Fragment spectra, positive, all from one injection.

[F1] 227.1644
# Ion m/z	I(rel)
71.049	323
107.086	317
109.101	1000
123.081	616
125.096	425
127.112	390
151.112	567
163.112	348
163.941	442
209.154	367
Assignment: Likely formula C13H22O3 ([M+H]+, ion C13H23O3+). Estimated probability 0.94. Elutes at 8.3 min.
Peaks:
71.049 C4H7O+ (C9H16O2 lost)
107.086 C8H11+ (C5H12O3 lost)
109.101 C8H13+ (C5H10O3 lost)
127.112 C8H15O+ (C5H8O2 lost)
151.112 C10H15O+ (C3H8O2 lost)
163.112 C11H15O+ (C2H8O2 lost)
209.154 C13H21O2+ (H2O lost)

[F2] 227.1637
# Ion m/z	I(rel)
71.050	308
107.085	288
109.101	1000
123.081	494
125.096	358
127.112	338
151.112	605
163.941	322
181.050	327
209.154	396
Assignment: Ion formula C13H23O3+; adduct and structure open. Estimated probability 1.00. Elutes at 8.5 min.
Peaks:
71.050 C4H7O+ (C9H16O2 lost)
107.085 C8H11+ (C5H12O3 lost)
109.101 C8H13+ (C5H10O3 lost)
127.112 C8H15O+ (C5H8O2 lost)
151.112 C10H15O+ (C3H8O2 lost)
209.154 C13H21O2+ (H2O lost)

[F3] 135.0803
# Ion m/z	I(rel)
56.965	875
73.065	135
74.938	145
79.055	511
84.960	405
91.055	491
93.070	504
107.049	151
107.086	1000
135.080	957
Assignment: Ion formula C9H11O+; adduct and structure open. Estimated probability 0.99. Elutes at 8.3 min.
Peaks:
79.055 C6H7+ (C3H4O lost)
91.055 C7H7+ (C2H4O lost)
93.070 C7H9+ (C2H2O lost)
107.049 C7H7O+ (C2H4 lost)
107.086 C8H11+ (CO lost)

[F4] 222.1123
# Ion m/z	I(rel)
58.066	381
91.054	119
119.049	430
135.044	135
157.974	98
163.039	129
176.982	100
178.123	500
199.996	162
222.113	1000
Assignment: Ion formula C12H16NO3+; adduct and structure open. Estimated probability 1.00. Elutes at 8.1 min.
Peaks:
58.066 C3H8N+ (C9H8O3 lost)
91.054 C7H7+ (C5H9NO3 lost)
119.049 C8H7O+ (C4H9NO2 lost)
135.044 C8H7O2+ (C4H9NO lost)
163.039 C9H7O3+ (C3H9N lost)
178.123 C11H16NO+ (CO2 lost)
222.113 C12H16NO3+ precursor
Ranked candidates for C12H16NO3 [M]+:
C[N+](C)(C)CC(=O)c1ccc(C(=O)O)cc1 (in silico) (10%)
C[N+](C)(C)C(C(=O)O)C(=O)c1ccccc1 (in silico) (10%)
none of these (80%)

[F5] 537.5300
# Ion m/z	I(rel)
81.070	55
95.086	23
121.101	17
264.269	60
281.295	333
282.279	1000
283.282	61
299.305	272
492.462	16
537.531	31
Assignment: No confident match or formula. Elutes at 7.6 min.

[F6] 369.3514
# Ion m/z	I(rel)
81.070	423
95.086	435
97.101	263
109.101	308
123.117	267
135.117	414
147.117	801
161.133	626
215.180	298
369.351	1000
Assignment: Ion formula C27H45+; adduct and structure open. Estimated probability 1.00. Elutes at 7.6 min.
Peaks:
81.070 C6H9+
95.086 C7H11+
97.101 C7H13+
109.101 C8H13+
123.117 C9H15+
135.117 C10H15+
147.117 C11H15+
161.133 C12H17+
215.180 C16H23+ (C11H22 lost)
369.351 C27H45+ precursor

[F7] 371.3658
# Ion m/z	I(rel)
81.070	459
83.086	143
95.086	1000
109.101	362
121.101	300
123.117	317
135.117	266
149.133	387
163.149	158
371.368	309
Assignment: Ion formula C27H47+; adduct and structure open. Estimated probability 1.00. Elutes at 8.2 min.
Peaks:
81.070 C6H9+
83.086 C6H11+
95.086 C7H11+
109.101 C8H13+
123.117 C9H15+
135.117 C10H15+
149.133 C11H17+
163.149 C12H19+
371.368 C27H47+ precursor

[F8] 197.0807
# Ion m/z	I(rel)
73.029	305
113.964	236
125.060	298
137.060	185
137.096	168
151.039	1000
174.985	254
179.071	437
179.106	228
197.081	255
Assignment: Likely formula C10H12O4 ([M+H]+, ion C10H13O4+). Estimated probability 0.96. Elutes at 8.4 min.
Peaks:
73.029 C3H5O2+ (C7H8O2 lost)
125.060 C7H9O2+ (C3H4O2 lost)
137.060 C8H9O2+ (C2H4O2 lost)
151.039 C8H7O3+ (C2H6O lost)
179.071 C10H11O3+ (H2O lost)
197.081 C10H13O4+ precursor
Ranked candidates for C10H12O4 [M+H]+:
beta-Hydroxypropiovanillone, COc1cc(C(=O)CCO)ccc1O (16%)
COc1ccc(O)c(C(=O)CCO)c1 (in silico) (3%)
none of these (81%)

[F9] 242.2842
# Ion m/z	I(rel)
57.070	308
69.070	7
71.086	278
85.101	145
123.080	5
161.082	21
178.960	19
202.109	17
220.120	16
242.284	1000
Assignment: Ion formula C16H36N+; adduct and structure open. Estimated probability 1.00. Elutes at 7.6 min.
Peaks:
57.070 C4H9+ (C12H27N lost)
71.086 C5H11+ (C11H25N lost)
85.101 C6H13+ (C10H23N lost)
242.284 C16H36N+ precursor

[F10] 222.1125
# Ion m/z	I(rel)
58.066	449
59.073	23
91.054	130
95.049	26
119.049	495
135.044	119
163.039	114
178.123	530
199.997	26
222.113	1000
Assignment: Ion formula C12H16NO3+; adduct and structure open. Estimated probability 1.00. Elutes at 8.4 min.
Peaks:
58.066 C3H8N+ (C9H8O3 lost)
91.054 C7H7+ (C5H9NO3 lost)
95.049 C6H7O+ (C6H9NO2 lost)
119.049 C8H7O+ (C4H9NO2 lost)
135.044 C8H7O2+ (C4H9NO lost)
163.039 C9H7O3+ (C3H9N lost)
178.123 C11H16NO+ (CO2 lost)
222.113 C12H16NO3+ precursor
Ranked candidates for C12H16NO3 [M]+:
C[N+](C)(C)CC(=O)c1ccc(C(=O)O)cc1 (in silico) (10%)
C[N+](C)(C)C(C(=O)O)C(=O)c1ccccc1 (in silico) (10%)
none of these (80%)

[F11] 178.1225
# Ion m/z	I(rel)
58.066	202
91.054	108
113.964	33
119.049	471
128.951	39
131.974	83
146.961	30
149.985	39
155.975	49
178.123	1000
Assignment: Ion formula C11H16NO+; adduct and structure open. Estimated probability 0.99. Elutes at 8.0 min.
Peaks:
58.066 C3H8N+ (C8H8O lost)
91.054 C7H7+ (C4H9NO lost)
119.049 C8H7O+ (C3H9N lost)
178.123 C11H16NO+ precursor
Ranked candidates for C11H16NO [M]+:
(2-formylphenyl)methyl-trimethylazanium, C[N+](C)(C)Cc1ccccc1C=O (30%)
(3-formylphenyl)methyl-trimethylazanium, C[N+](C)(C)Cc1cccc(C=O)c1 (27%)
trimethyl(phenacyl)azanium, C[N+](C)(C)CC(=O)c1ccccc1 (10%)
(4-formylphenyl)methyl-trimethylazanium, C[N+](C)(C)Cc1ccc(C=O)cc1 (8%)
none of these (25%)

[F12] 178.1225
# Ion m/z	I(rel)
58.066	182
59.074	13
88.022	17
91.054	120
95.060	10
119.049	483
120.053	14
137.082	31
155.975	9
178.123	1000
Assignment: Ion formula C11H16NO+; adduct and structure open. Estimated probability 1.00. Elutes at 7.7 min.
Peaks:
58.066 C3H8N+ (C8H8O lost)
91.054 C7H7+ (C4H9NO lost)
119.049 C8H7O+ (C3H9N lost)
178.123 C11H16NO+ precursor
Ranked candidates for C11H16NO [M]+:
(3-formylphenyl)methyl-trimethylazanium, C[N+](C)(C)Cc1cccc(C=O)c1 (18%)
(2-formylphenyl)methyl-trimethylazanium, C[N+](C)(C)Cc1ccccc1C=O (18%)
trimethyl(phenacyl)azanium, C[N+](C)(C)CC(=O)c1ccccc1 (16%)
(4-formylphenyl)methyl-trimethylazanium, C[N+](C)(C)Cc1ccc(C=O)cc1 (4%)
none of these (44%)

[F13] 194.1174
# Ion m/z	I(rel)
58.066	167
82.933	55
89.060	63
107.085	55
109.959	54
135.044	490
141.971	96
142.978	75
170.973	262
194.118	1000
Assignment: Ion formula C11H16NO2+; adduct and structure open. Estimated probability 0.99. Elutes at 8.3 min.
Peaks:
58.066 C3H8N+ (C8H8O2 lost)
107.085 C8H11+ (C3H5NO2 lost)
135.044 C8H7O2+ (C3H9N lost)
194.118 C11H16NO2+ precursor
Ranked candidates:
4-[2-(methylamino)propyl]benzoic acid, CNC(C)Cc1ccc(C(=O)O)cc1 as [M+H]+ (6%)
3,4-Methylenedioxy-N-methylamphetamine (MDMA), CNC(C)Cc1ccc2c(c1)OCO2 as [M+H]+ (6%)
(4-carboxyphenyl)methyl-trimethylazanium, C[N+](C)(C)Cc1ccc(C(=O)O)cc1 as [M]+ (5%)
none of these (83%)

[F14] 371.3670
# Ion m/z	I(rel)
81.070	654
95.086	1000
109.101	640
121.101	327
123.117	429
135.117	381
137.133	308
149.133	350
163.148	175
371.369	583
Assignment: Ion formula C27H47+; adduct and structure open. Estimated probability 1.00. Elutes at 8.1 min.
Peaks:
81.070 C6H9+
95.086 C7H11+
109.101 C8H13+
123.117 C9H15+
135.117 C10H15+
137.133 C10H17+
149.133 C11H17+
163.148 C12H19+
371.369 C27H47+ precursor

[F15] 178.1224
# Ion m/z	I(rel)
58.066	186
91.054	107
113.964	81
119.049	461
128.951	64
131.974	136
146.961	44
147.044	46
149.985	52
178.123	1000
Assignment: Ion formula C11H16NO+; adduct and structure open. Estimated probability 0.99. Elutes at 8.3 min.
Peaks:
58.066 C3H8N+ (C8H8O lost)
91.054 C7H7+ (C4H9NO lost)
119.049 C8H7O+ (C3H9N lost)
178.123 C11H16NO+ precursor
Ranked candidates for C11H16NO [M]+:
(2-formylphenyl)methyl-trimethylazanium, C[N+](C)(C)Cc1ccccc1C=O (30%)
(3-formylphenyl)methyl-trimethylazanium, C[N+](C)(C)Cc1cccc(C=O)c1 (27%)
trimethyl(phenacyl)azanium, C[N+](C)(C)CC(=O)c1ccccc1 (10%)
(4-formylphenyl)methyl-trimethylazanium, C[N+](C)(C)Cc1ccc(C=O)cc1 (8%)
none of these (25%)

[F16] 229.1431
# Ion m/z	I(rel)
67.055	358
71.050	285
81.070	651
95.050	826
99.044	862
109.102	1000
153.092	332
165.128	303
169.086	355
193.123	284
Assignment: Likely formula C12H20O4 ([M+H]+, ion C12H21O4+). Estimated probability 0.98. Elutes at 8.2 min.
Peaks:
67.055 C5H7+ (C7H14O4 lost)
71.050 C4H7O+ (C8H14O3 lost)
81.070 C6H9+ (C6H12O4 lost)
95.050 C6H7O+ (C6H14O3 lost)
99.044 C5H7O2+ (C7H14O2 lost)
109.102 C8H13+ (C4H8O4 lost)
153.092 C9H13O2+ (C3H8O2 lost)
165.128 C11H17O+ (CH2O2 + H2O lost)
169.086 C9H13O3+ (C3H8O lost)
193.123 C12H17O2+ (2 H2O lost)
Ranked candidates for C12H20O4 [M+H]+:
CK13a, CCC(O)C(C)C1OC(=O)C(C)C(=O)C1C (8%)
CC1=CC(C)C(O)C(C)OC(=O)C(C)C1O (3%)
none of these (89%)

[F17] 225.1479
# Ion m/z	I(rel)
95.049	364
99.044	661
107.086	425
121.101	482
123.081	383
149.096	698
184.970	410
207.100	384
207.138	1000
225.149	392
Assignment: Ion formula C13H21O3+; adduct and structure open. Estimated probability 1.00. Elutes at 8.5 min.
Peaks:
95.049 C6H7O+ (C7H14O2 lost)
99.044 C5H7O2+ (C8H14O lost)
107.086 C8H11+ (C5H10O3 lost)
207.138 C13H19O2+ (H2O lost)
225.149 C13H21O3+ precursor

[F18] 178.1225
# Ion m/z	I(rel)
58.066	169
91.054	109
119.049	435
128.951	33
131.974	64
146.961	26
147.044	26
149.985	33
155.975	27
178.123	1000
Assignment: Ion formula C11H16NO+; adduct and structure open. Estimated probability 0.99. Elutes at 8.2 min.
Peaks:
58.066 C3H8N+ (C8H8O lost)
91.054 C7H7+ (C4H9NO lost)
119.049 C8H7O+ (C3H9N lost)
178.123 C11H16NO+ precursor
Ranked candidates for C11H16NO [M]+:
(2-formylphenyl)methyl-trimethylazanium, C[N+](C)(C)Cc1ccccc1C=O (30%)
(3-formylphenyl)methyl-trimethylazanium, C[N+](C)(C)Cc1cccc(C=O)c1 (27%)
trimethyl(phenacyl)azanium, C[N+](C)(C)CC(=O)c1ccccc1 (10%)
(4-formylphenyl)methyl-trimethylazanium, C[N+](C)(C)Cc1ccc(C=O)cc1 (8%)
none of these (25%)

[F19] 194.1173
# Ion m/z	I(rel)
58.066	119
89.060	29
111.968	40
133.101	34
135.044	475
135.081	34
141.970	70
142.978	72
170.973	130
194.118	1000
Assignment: Ion formula C11H16NO2+; adduct and structure open. Estimated probability 0.99. Elutes at 8.1 min.
Peaks:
58.066 C3H8N+ (C8H8O2 lost)
135.044 C8H7O2+ (C3H9N lost)
194.118 C11H16NO2+ precursor
Ranked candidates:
4-[2-(methylamino)propyl]benzoic acid, CNC(C)Cc1ccc(C(=O)O)cc1 as [M+H]+ (6%)
3,4-Methylenedioxy-N-methylamphetamine (MDMA), CNC(C)Cc1ccc2c(c1)OCO2 as [M+H]+ (6%)
(4-carboxyphenyl)methyl-trimethylazanium, C[N+](C)(C)Cc1ccc(C(=O)O)cc1 as [M]+ (5%)
none of these (83%)

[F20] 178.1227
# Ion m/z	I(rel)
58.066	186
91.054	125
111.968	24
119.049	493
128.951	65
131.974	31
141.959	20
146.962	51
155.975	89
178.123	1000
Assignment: Ion formula C11H16NO+; adduct and structure open. Estimated probability 1.00. Elutes at 7.8 min.
Peaks:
58.066 C3H8N+ (C8H8O lost)
91.054 C7H7+ (C4H9NO lost)
119.049 C8H7O+ (C3H9N lost)
178.123 C11H16NO+ precursor
Ranked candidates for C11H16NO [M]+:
(2-formylphenyl)methyl-trimethylazanium, C[N+](C)(C)Cc1ccccc1C=O (28%)
trimethyl(phenacyl)azanium, C[N+](C)(C)CC(=O)c1ccccc1 (17%)
(3-formylphenyl)methyl-trimethylazanium, C[N+](C)(C)Cc1cccc(C=O)c1 (11%)
(4-formylphenyl)methyl-trimethylazanium, C[N+](C)(C)Cc1ccc(C=O)cc1 (7%)
none of these (37%)

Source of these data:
Source: Homo sapiens
Acquired on: Q Exactive
Study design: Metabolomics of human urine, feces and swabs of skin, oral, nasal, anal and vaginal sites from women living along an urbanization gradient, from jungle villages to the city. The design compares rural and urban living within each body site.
Sample metadata: material: anal region; method: C18 positive ESI, Q Exactive; extract: ethanol-water (9:1); clinical group: healthy
Title: Amerindians UrbanizationGradient
Repository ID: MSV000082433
